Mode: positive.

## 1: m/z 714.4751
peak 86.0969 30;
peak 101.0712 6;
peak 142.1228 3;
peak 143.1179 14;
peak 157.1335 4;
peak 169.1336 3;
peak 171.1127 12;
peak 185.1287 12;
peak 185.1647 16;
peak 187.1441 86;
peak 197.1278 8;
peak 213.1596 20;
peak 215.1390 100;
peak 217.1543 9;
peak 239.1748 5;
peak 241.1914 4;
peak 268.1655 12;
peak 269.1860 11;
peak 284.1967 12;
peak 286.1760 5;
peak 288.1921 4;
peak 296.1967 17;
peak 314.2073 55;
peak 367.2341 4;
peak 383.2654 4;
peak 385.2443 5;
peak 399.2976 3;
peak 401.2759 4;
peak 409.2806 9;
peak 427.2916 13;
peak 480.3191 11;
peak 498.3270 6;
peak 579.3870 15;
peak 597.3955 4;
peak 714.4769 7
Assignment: Ion C34H64N7O9+, likely [M+H]+ of C34H63N7O9; structure open. Likely class: Carboxylic acids and derivatives. Confidence 0.98. It comes off at 7.1 min.

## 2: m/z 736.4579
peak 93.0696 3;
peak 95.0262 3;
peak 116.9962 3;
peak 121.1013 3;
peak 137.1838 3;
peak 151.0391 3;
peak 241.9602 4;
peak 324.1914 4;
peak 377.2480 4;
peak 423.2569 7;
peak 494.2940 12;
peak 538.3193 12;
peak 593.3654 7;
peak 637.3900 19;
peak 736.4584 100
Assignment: Ion C34H63N7NaO9+, likely [M+Na]+ of C34H63N7O9; structure open. Likely class: Carboxylic acids and derivatives. Another ion of the same compound would help confirm this. Confidence 0.91. It comes off at 7.1 min.

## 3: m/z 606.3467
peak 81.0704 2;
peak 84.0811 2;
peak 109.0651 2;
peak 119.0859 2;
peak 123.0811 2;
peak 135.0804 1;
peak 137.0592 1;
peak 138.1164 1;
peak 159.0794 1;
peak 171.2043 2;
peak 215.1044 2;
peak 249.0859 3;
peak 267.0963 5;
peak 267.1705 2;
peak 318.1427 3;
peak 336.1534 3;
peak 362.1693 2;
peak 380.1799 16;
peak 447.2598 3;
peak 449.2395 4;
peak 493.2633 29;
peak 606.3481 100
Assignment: Ion C28H49N5NaO8+, likely [M+Na]+ of C28H49N5O8; structure open. Confidence 0.96. It comes off at 7.2 min.

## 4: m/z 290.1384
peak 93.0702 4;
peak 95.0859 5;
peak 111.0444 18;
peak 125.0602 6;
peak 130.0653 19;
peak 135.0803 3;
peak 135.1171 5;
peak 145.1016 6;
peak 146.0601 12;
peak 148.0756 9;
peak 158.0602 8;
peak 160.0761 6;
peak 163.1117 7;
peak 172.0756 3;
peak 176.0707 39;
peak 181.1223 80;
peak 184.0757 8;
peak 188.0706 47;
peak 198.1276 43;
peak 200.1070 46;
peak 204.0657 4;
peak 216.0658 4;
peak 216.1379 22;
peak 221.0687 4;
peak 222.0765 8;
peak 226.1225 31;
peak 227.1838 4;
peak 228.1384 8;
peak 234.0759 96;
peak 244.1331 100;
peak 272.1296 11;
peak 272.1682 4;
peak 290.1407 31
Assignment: Ion C16H20NO4+, likely [M+H]+ of C16H19NO4; structure open. Confidence 0.97. It comes off at 7.3 min.

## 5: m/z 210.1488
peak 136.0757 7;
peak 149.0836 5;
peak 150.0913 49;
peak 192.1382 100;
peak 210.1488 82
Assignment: Ion C12H20NO2+, likely [M+H]+ of C12H19NO2; structure open. Confidence 0.96. It comes off at 7.4 min.

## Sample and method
Source given for the study: environmental samples
Instrument: Q Exactive
Preparation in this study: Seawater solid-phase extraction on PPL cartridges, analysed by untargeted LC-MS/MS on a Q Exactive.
Material: coastal sea water DOM
Extract: PPL solid-phase extraction
Project: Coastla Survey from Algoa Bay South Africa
